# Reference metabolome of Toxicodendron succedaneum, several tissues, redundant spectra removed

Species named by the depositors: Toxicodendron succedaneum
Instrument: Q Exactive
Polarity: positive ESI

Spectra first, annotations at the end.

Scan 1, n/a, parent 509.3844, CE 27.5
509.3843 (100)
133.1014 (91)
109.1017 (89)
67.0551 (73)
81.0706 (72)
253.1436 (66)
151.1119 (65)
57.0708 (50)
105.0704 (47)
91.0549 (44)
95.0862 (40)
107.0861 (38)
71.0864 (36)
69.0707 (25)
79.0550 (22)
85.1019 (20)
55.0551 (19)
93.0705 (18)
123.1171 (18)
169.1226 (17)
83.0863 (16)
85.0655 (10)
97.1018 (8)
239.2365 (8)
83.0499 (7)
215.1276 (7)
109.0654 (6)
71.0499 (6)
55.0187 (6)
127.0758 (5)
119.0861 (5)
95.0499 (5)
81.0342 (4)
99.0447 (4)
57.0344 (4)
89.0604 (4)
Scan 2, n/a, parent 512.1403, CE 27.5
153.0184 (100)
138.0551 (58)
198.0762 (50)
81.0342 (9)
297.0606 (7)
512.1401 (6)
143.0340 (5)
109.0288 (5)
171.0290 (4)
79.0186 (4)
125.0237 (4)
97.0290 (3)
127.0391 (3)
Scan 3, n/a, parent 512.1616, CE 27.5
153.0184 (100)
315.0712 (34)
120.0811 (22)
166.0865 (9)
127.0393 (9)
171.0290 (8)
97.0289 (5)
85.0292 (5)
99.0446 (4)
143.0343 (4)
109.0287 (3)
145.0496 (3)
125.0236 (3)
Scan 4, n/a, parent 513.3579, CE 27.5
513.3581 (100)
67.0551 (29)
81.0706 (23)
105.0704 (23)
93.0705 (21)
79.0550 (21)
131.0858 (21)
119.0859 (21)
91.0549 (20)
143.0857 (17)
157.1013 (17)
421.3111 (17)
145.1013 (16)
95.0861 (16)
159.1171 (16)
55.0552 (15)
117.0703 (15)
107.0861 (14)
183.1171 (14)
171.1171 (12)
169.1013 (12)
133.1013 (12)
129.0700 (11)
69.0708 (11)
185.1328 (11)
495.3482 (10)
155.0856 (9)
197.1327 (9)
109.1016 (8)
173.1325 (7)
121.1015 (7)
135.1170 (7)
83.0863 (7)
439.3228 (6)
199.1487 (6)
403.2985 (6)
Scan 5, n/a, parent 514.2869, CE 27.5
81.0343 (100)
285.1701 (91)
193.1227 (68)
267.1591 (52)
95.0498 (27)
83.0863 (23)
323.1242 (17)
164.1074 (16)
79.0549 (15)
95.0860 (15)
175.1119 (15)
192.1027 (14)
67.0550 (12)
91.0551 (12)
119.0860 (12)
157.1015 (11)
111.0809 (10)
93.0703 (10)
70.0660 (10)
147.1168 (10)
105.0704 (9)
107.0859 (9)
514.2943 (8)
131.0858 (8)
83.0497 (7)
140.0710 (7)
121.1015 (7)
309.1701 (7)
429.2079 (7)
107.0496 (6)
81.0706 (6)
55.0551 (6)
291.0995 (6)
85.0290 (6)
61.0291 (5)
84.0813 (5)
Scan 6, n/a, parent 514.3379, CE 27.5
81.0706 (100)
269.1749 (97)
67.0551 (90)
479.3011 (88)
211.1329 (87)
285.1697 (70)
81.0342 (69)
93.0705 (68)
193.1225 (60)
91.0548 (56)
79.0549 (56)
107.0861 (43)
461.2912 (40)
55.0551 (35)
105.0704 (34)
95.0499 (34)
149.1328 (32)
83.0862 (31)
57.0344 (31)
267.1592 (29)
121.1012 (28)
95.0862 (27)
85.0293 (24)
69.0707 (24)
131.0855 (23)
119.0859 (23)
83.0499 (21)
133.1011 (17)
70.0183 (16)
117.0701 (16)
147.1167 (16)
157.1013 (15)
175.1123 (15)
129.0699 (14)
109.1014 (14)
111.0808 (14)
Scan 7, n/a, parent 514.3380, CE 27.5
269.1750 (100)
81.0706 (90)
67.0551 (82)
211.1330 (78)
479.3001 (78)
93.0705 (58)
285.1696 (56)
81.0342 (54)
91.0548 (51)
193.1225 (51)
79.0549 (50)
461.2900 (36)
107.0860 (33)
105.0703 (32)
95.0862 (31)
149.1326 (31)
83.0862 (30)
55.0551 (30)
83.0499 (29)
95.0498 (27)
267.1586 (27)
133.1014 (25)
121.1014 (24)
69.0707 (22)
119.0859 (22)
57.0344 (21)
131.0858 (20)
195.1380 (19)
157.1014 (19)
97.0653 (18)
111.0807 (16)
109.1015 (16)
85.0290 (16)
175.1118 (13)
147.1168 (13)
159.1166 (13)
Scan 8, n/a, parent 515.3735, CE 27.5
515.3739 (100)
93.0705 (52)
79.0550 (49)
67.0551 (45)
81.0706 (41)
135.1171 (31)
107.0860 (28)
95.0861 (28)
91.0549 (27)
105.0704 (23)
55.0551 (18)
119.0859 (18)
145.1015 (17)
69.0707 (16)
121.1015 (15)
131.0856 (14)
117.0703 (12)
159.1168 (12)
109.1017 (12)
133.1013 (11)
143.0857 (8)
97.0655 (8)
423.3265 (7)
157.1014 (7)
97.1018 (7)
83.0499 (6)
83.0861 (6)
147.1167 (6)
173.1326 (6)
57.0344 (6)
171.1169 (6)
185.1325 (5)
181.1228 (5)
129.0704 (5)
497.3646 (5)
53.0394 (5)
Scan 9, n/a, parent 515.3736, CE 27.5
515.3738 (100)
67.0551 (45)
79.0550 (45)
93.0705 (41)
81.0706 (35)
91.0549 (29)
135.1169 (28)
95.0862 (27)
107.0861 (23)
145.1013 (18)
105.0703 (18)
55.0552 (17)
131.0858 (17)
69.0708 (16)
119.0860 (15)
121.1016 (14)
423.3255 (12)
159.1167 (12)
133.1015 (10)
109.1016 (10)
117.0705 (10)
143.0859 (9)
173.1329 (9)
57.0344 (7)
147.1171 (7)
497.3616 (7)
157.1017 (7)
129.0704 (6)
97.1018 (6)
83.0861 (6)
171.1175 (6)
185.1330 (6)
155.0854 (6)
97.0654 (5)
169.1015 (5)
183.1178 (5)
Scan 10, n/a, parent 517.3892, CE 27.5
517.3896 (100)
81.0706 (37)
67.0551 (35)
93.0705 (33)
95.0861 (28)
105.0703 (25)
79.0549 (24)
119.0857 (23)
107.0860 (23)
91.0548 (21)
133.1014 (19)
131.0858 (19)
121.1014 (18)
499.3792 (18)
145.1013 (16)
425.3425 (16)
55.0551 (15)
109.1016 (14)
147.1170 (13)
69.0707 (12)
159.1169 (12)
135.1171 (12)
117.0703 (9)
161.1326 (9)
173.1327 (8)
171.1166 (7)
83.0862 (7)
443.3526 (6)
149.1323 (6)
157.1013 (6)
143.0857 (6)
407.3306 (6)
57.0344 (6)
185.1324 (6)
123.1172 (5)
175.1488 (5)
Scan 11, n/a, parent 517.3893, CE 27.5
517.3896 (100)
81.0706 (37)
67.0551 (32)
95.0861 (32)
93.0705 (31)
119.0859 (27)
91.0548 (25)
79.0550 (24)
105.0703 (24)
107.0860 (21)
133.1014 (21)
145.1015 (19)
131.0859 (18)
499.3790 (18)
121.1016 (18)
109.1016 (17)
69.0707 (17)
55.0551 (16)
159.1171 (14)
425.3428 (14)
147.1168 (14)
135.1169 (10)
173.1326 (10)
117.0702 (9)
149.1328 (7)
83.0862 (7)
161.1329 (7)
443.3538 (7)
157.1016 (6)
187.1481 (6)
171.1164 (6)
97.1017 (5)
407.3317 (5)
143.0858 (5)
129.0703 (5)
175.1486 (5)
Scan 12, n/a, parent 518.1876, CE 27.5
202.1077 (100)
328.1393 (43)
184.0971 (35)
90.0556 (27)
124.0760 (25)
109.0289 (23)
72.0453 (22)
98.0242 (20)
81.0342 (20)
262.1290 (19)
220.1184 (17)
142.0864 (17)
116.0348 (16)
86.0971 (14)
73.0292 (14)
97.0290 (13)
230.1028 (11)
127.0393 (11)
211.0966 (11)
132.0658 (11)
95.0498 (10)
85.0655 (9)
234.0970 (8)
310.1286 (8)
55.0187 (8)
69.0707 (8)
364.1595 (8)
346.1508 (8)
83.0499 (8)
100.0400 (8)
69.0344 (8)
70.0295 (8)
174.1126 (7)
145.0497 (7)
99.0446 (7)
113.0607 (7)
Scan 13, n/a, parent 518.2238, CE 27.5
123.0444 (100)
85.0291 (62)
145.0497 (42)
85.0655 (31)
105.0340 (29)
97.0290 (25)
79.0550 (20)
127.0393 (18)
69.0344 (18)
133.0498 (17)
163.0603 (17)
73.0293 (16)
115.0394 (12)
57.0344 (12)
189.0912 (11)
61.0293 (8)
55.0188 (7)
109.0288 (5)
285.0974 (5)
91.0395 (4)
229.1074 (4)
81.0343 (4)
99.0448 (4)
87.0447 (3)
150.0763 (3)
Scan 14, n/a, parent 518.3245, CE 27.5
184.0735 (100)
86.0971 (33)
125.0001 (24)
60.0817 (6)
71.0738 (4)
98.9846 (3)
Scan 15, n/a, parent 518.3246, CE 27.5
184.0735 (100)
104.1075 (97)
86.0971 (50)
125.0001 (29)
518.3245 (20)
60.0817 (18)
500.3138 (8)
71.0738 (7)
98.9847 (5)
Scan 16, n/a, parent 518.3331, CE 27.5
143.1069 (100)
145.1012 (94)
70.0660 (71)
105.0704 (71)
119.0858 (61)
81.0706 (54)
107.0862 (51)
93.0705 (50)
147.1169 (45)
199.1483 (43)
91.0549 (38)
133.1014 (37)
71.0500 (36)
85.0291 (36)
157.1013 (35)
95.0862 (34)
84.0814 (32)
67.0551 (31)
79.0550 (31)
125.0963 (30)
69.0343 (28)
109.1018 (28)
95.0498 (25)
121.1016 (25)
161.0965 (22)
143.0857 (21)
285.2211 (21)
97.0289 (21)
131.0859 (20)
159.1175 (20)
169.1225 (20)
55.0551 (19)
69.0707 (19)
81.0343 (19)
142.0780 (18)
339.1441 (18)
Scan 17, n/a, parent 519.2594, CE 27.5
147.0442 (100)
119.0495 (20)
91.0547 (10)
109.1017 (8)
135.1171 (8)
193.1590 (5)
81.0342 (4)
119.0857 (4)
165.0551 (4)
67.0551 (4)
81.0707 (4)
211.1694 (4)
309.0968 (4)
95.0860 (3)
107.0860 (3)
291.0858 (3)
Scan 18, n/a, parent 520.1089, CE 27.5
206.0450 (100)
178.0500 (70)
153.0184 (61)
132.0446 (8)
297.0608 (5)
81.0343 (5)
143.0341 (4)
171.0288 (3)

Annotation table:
1 (509.3844): The ion is C30H53O6+.
Peak formulas, by exact mass: 55.0187 C3H3O+ | 55.0551 C4H7+ | 57.0344 C3H5O+ | 57.0708 C4H9+ | 67.0551 C5H7+ | 69.0707 C5H9+ | 71.0499 C4H7O+ | 71.0864 C5H11+ | 79.0550 C6H7+ | 81.0342 C5H5O+ | 81.0706 C6H9+ | 83.0499 C5H7O+ | 83.0863 C6H11+ | 85.0655 C5H9O+ | 85.1019 C6H13+ | 91.0549 C7H7+ | 93.0705 C7H9+ | 95.0499 C6H7O+ | 95.0862 C7H11+ | 97.1018 C7H13+ | 99.0447 C5H7O2+ | 105.0704 C8H9+ | 107.0861 C8H11+ | 109.0654 C7H9O+ | 109.1017 C8H13+ | 119.0861 C9H11+ | 123.1171 C9H15+ | 127.0758 C7H11O2+ | 133.1014 C10H13+ | 151.1119 C10H15O+ | 169.1226 C10H17O2+ | 215.1276 C11H19O4+ | 239.2365 C16H31O+ | 253.1436 C14H21O4+ | 509.3843 C30H53O6+ (precursor)
2 (512.1403): The ion is C22H26NO13+. Confidence 0.96.
Peak formulas, by exact mass: 81.0342 C5H5O+ | 109.0288 C6H5O2+ | 138.0551 C7H8NO2+ | 143.0340 C6H7O4+ | 153.0184 C7H5O4+ | 171.0290 C7H7O5+ | 198.0762 C9H12NO4+ | 297.0606 C13H13O8+ | 512.1401 C22H26NO13+ (precursor)
3 (512.1616): The ion is C19H30NO15+. Confidence 1.00.
Peak formulas, by exact mass: 85.0292 C4H5O2+ | 97.0289 C5H5O2+ | 99.0446 C5H7O2+ | 127.0393 C6H7O3+ | 153.0184 C7H5O4+ | 166.0865 C9H12NO2+ | 171.0290 C7H7O5+ | 315.0712 C13H15O9+
4 (513.3579): The ion is C32H49O5+. Confidence 0.99.
Peak formulas, by exact mass: 55.0552 C4H7+ | 67.0551 C5H7+ | 69.0708 C5H9+ | 79.0550 C6H7+ | 81.0706 C6H9+ | 83.0863 C6H11+ | 91.0549 C7H7+ | 93.0705 C7H9+ | 95.0861 C7H11+ | 105.0704 C8H9+ | 107.0861 C8H11+ | 109.1016 C8H13+ | 117.0703 C9H9+ | 119.0859 C9H11+ | 121.1015 C9H13+ | 129.0700 C10H9+ | 131.0858 C10H11+ | 133.1013 C10H13+ | 135.1170 C10H15+ | 143.0857 C11H11+ | 145.1013 C11H13+ | 155.0856 C12H11+ | 157.1013 C12H13+ | 159.1171 C12H15+ | 169.1013 C13H13+ | 171.1171 C13H15+ | 173.1325 C13H17+ | 183.1171 C14H15+ | 185.1328 C14H17+ | 197.1327 C15H17+ | 199.1487 C15H19+ | 421.3111 C29H41O2+ loss of C3H8O3 | 439.3228 C29H43O3+ loss of C3H6O2 | 495.3482 C32H47O4+ loss of H2O | 513.3581 C32H49O5+ (precursor)
5 (514.2869): Likely formula C22H40O12 ([M+NH4]+, ion C22H44NO12+).
Peak formulas, by exact mass: 55.0551 C4H7+ | 61.0291 C2H5O2+ | 67.0550 C5H7+ | 79.0549 C6H7+ | 81.0343 C5H5O+ | 81.0706 C6H9+ | 83.0497 C5H7O+ | 83.0863 C6H11+ | 85.0290 C4H5O2+ | 91.0551 C7H7+ | 93.0703 C7H9+ | 95.0498 C6H7O+ | 95.0860 C7H11+ | 105.0704 C8H9+ | 107.0496 C7H7O+ | 107.0859 C8H11+ | 111.0809 C7H11O+ | 119.0860 C9H11+ | 121.1015 C9H13+ | 131.0858 C10H11+ | 147.1168 C11H15+ | 157.1015 C12H13+ | 164.1074 C10H14NO+ | 175.1119 C12H15O+ | 192.1027 C11H14NO2+ | 193.1227 C12H17O2+ | 267.1591 C15H23O4+
6 (514.3379): Likely formula C27H44O8 ([M+NH4]+, ion C27H48NO8+). Confidence 0.97.
Peak formulas, by exact mass: 55.0551 C4H7+ | 57.0344 C3H5O+ | 67.0551 C5H7+ | 69.0707 C5H9+ | 79.0549 C6H7+ | 81.0342 C5H5O+ | 81.0706 C6H9+ | 83.0499 C5H7O+ | 83.0862 C6H11+ | 85.0293 C4H5O2+ | 91.0548 C7H7+ | 93.0705 C7H9+ | 95.0499 C6H7O+ | 95.0862 C7H11+ | 105.0704 C8H9+ | 107.0861 C8H11+ | 109.1014 C8H13+ | 111.0808 C7H11O+ | 117.0701 C9H9+ | 119.0859 C9H11+ | 121.1012 C9H13+ | 129.0699 C10H9+ | 131.0855 C10H11+ | 133.1011 C10H13+ | 147.1167 C11H15+ | 149.1328 C11H17+ | 157.1013 C12H13+ | 175.1123 C12H15O+ | 193.1225 C12H17O2+ | 211.1329 C12H19O3+ | 267.1592 C15H23O4+ | 269.1749 C15H25O4+ | 285.1697 C15H25O5+ | 461.2912 C27H41O6+ loss of 2 H2O + NH3 | 479.3011 C27H43O7+ loss of H2O + NH3
7 (514.3380): Likely formula C27H44O8 ([M+NH4]+, ion C27H48NO8+). Confidence 0.97.
Peak formulas, by exact mass: 55.0551 C4H7+ | 57.0344 C3H5O+ | 67.0551 C5H7+ | 69.0707 C5H9+ | 79.0549 C6H7+ | 81.0342 C5H5O+ | 81.0706 C6H9+ | 83.0499 C5H7O+ | 83.0862 C6H11+ | 85.0290 C4H5O2+ | 91.0548 C7H7+ | 93.0705 C7H9+ | 95.0498 C6H7O+ | 95.0862 C7H11+ | 97.0653 C6H9O+ | 105.0703 C8H9+ | 107.0860 C8H11+ | 109.1015 C8H13+ | 111.0807 C7H11O+ | 119.0859 C9H11+ | 121.1014 C9H13+ | 131.0858 C10H11+ | 133.1014 C10H13+ | 147.1168 C11H15+ | 149.1326 C11H17+ | 157.1014 C12H13+ | 159.1166 C12H15+ | 175.1118 C12H15O+ | 193.1225 C12H17O2+ | 195.1380 C12H19O2+ | 211.1330 C12H19O3+ | 267.1586 C15H23O4+ | 269.1750 C15H25O4+ | 285.1696 C15H25O5+ | 461.2900 C27H41O6+ loss of 2 H2O + NH3 | 479.3001 C27H43O7+ loss of H2O + NH3
8 (515.3735): The ion is C32H51O5+.
Peak formulas, by exact mass: 53.0394 C4H5+ | 55.0551 C4H7+ | 57.0344 C3H5O+ | 67.0551 C5H7+ | 69.0707 C5H9+ | 79.0550 C6H7+ | 81.0706 C6H9+ | 83.0499 C5H7O+ | 83.0861 C6H11+ | 91.0549 C7H7+ | 93.0705 C7H9+ | 95.0861 C7H11+ | 97.0655 C6H9O+ | 97.1018 C7H13+ | 105.0704 C8H9+ | 107.0860 C8H11+ | 109.1017 C8H13+ | 117.0703 C9H9+ | 119.0859 C9H11+ | 121.1015 C9H13+ | 129.0704 C10H9+ | 131.0856 C10H11+ | 133.1013 C10H13+ | 135.1171 C10H15+ | 143.0857 C11H11+ | 145.1015 C11H13+ | 147.1167 C11H15+ | 157.1014 C12H13+ | 159.1168 C12H15+ | 171.1169 C13H15+ | 173.1326 C13H17+ | 181.1228 C11H17O2+ | 185.1325 C14H17+ | 423.3265 C29H43O2+ loss of C3H8O3 | 497.3646 C32H49O4+ loss of H2O | 515.3739 C32H51O5+ (precursor)
9 (515.3736): The ion is C32H51O5+. Confidence 0.99.
Peak formulas, by exact mass: 55.0552 C4H7+ | 57.0344 C3H5O+ | 67.0551 C5H7+ | 69.0708 C5H9+ | 79.0550 C6H7+ | 81.0706 C6H9+ | 83.0861 C6H11+ | 91.0549 C7H7+ | 93.0705 C7H9+ | 95.0862 C7H11+ | 97.0654 C6H9O+ | 97.1018 C7H13+ | 105.0703 C8H9+ | 107.0861 C8H11+ | 109.1016 C8H13+ | 117.0705 C9H9+ | 119.0860 C9H11+ | 121.1016 C9H13+ | 129.0704 C10H9+ | 131.0858 C10H11+ | 133.1015 C10H13+ | 135.1169 C10H15+ | 143.0859 C11H11+ | 145.1013 C11H13+ | 147.1171 C11H15+ | 155.0854 C12H11+ | 157.1017 C12H13+ | 159.1167 C12H15+ | 169.1015 C13H13+ | 171.1175 C13H15+ | 173.1329 C13H17+ | 183.1178 C14H15+ | 185.1330 C14H17+ | 423.3255 C29H43O2+ loss of C3H8O3 | 515.3738 C32H51O5+ (precursor)
10 (517.3892): The ion is C32H53O5+. Confidence 0.98.
Peak formulas, by exact mass: 55.0551 C4H7+ | 57.0344 C3H5O+ | 67.0551 C5H7+ | 69.0707 C5H9+ | 79.0549 C6H7+ | 81.0706 C6H9+ | 83.0862 C6H11+ | 91.0548 C7H7+ | 93.0705 C7H9+ | 95.0861 C7H11+ | 105.0703 C8H9+ | 107.0860 C8H11+ | 109.1016 C8H13+ | 117.0703 C9H9+ | 119.0857 C9H11+ | 121.1014 C9H13+ | 123.1172 C9H15+ | 131.0858 C10H11+ | 133.1014 C10H13+ | 135.1171 C10H15+ | 143.0857 C11H11+ | 145.1013 C11H13+ | 147.1170 C11H15+ | 149.1323 C11H17+ | 157.1013 C12H13+ | 159.1169 C12H15+ | 161.1326 C12H17+ | 171.1166 C13H15+ | 173.1327 C13H17+ | 175.1488 C13H19+ | 185.1324 C14H17+ | 407.3306 C29H43O+ | 425.3425 C29H45O2+ loss of C3H8O3 | 443.3526 C29H47O3+ loss of C3H6O2 | 499.3792 C32H51O4+ loss of H2O | 517.3896 C32H53O5+ (precursor)
11 (517.3893): The ion is C32H53O5+.
Peak formulas, by exact mass: 55.0551 C4H7+ | 67.0551 C5H7+ | 69.0707 C5H9+ | 79.0550 C6H7+ | 81.0706 C6H9+ | 83.0862 C6H11+ | 91.0548 C7H7+ | 93.0705 C7H9+ | 95.0861 C7H11+ | 97.1017 C7H13+ | 105.0703 C8H9+ | 107.0860 C8H11+ | 109.1016 C8H13+ | 117.0702 C9H9+ | 119.0859 C9H11+ | 121.1016 C9H13+ | 129.0703 C10H9+ | 131.0859 C10H11+ | 133.1014 C10H13+ | 135.1169 C10H15+ | 143.0858 C11H11+ | 145.1015 C11H13+ | 147.1168 C11H15+ | 149.1328 C11H17+ | 157.1016 C12H13+ | 159.1171 C12H15+ | 161.1329 C12H17+ | 171.1164 C13H15+ | 173.1326 C13H17+ | 175.1486 C13H19+ | 187.1481 C14H19+ | 407.3317 C29H43O+ | 425.3428 C29H45O2+ loss of C3H8O3 | 443.3538 C29H47O3+ loss of C3H6O2 | 499.3790 C32H51O4+ loss of H2O | 517.3896 C32H53O5+ (precursor)
12 (518.1876): Likely formula C22H31NO13 ([M+H]+, ion C22H32NO13+). Likely class: Organooxygen compounds. Confidence 0.94.
Peak formulas, by exact mass: 55.0187 C3H3O+ | 69.0344 C4H5O+ | 69.0707 C5H9+ | 70.0295 C3H4NO+ | 72.0453 C3H6NO+ | 73.0292 C3H5O2+ | 81.0342 C5H5O+ | 83.0499 C5H7O+ | 85.0655 C5H9O+ | 86.0971 C5H12N+ | 90.0556 C3H8NO2+ | 95.0498 C6H7O+ | 97.0290 C5H5O2+ | 98.0242 C4H4NO2+ | 99.0446 C5H7O2+ | 100.0400 C4H6NO2+ | 109.0289 C6H5O2+ | 113.0607 C6H9O2+ | 116.0348 C4H6NO3+ | 124.0760 C7H10NO+ | 127.0393 C6H7O3+ | 132.0658 C5H10NO3+ | 142.0864 C7H12NO2+ | 145.0497 C6H9O4+ | 174.1126 C8H16NO3+ | 184.0971 C9H14NO3+ | 202.1077 C9H16NO4+ | 211.0966 C11H15O4+ | 220.1184 C9H18NO5+ | 230.1028 C10H16NO5+ | 234.0970 C9H16NO6+ | 262.1290 C11H20NO6+ | 310.1286 C15H20NO6+ | 328.1393 C15H22NO7+ | 346.1508 C15H24NO8+
13 (518.2238): Likely formula C23H32O12 ([M+NH4]+, ion C23H36NO12+).
Peak formulas, by exact mass: 55.0188 C3H3O+ | 57.0344 C3H5O+ | 61.0293 C2H5O2+ | 69.0344 C4H5O+ | 73.0293 C3H5O2+ | 79.0550 C6H7+ | 85.0291 C4H5O2+ | 85.0655 C5H9O+ | 91.0395 C3H7O3+ | 97.0290 C5H5O2+ | 105.0340 C7H5O+ | 109.0288 C6H5O2+ | 115.0394 C5H7O3+ | 123.0444 C7H7O2+ | 127.0393 C6H7O3+ | 133.0498 C5H9O4+ | 145.0497 C6H9O4+ | 163.0603 C6H11O5+ | 189.0912 C12H13O2+ | 285.0974 C13H17O7+
14 (518.3245): Lipid: LPC 18:3 (C26H48NO7P, [M+H]+).
Peak formulas, by exact mass: 60.0817 C3H10N+ | 86.0971 C5H12N+ | 125.0001 C2H6O4P+ | 184.0735 C5H15NO4P+
15 (518.3246): Lipid: LPC 18:3 (C26H48NO7P, [M+H]+).
Peak formulas, by exact mass: 60.0817 C3H10N+ | 86.0971 C5H12N+ | 98.9847 H4O4P+ | 104.1075 C5H14NO+ | 125.0001 C2H6O4P+ | 184.0735 C5H15NO4P+ | 500.3138 C26H47NO6P+ loss of H2O | 518.3245 C26H49NO7P+ (precursor)
16 (518.3331): The ion is C26H48NO9+. Likely class: Prenol lipids. Confidence 1.00.
Peak formulas, by exact mass: 55.0551 C4H7+ | 67.0551 C5H7+ | 69.0343 C4H5O+ | 69.0707 C5H9+ | 71.0500 C4H7O+ | 79.0550 C6H7+ | 81.0343 C5H5O+ | 81.0706 C6H9+ | 85.0291 C4H5O2+ | 91.0549 C7H7+ | 93.0705 C7H9+ | 95.0498 C6H7O+ | 95.0862 C7H11+ | 97.0289 C5H5O2+ | 105.0704 C8H9+ | 107.0862 C8H11+ | 109.1018 C8H13+ | 119.0858 C9H11+ | 121.1016 C9H13+ | 125.0963 C8H13O+ | 131.0859 C10H11+ | 133.1014 C10H13+ | 142.0780 C11H10+• | 143.0857 C11H11+ | 143.1069 C8H15O2+ | 145.1012 C11H13+ | 147.1169 C11H15+ | 157.1013 C12H13+ | 159.1175 C12H15+ | 161.0965 C11H13O+ | 169.1225 C10H17O2+ | 199.1483 C15H19+
17 (519.2594): Likely formula C28H38O9 ([M+H]+, ion C28H39O9+).
Peak formulas, by exact mass: 81.0342 C5H5O+ | 91.0547 C7H7+ | 109.1017 C8H13+ | 119.0495 C8H7O+ | 119.0857 C9H11+ | 135.1171 C10H15+ | 147.0442 C9H7O2+ | 165.0551 C9H9O3+ | 193.1590 C13H21O+
18 (520.1089): Likely formula C23H21NO13 ([M+H]+, ion C23H22NO13+). Confidence 0.99.
Peak formulas, by exact mass: 81.0343 C5H5O+ | 132.0446 C8H6NO+ | 153.0184 C7H5O4+ | 178.0500 C9H8NO3+ | 206.0450 C10H8NO4+ | 297.0608 C13H13O8+
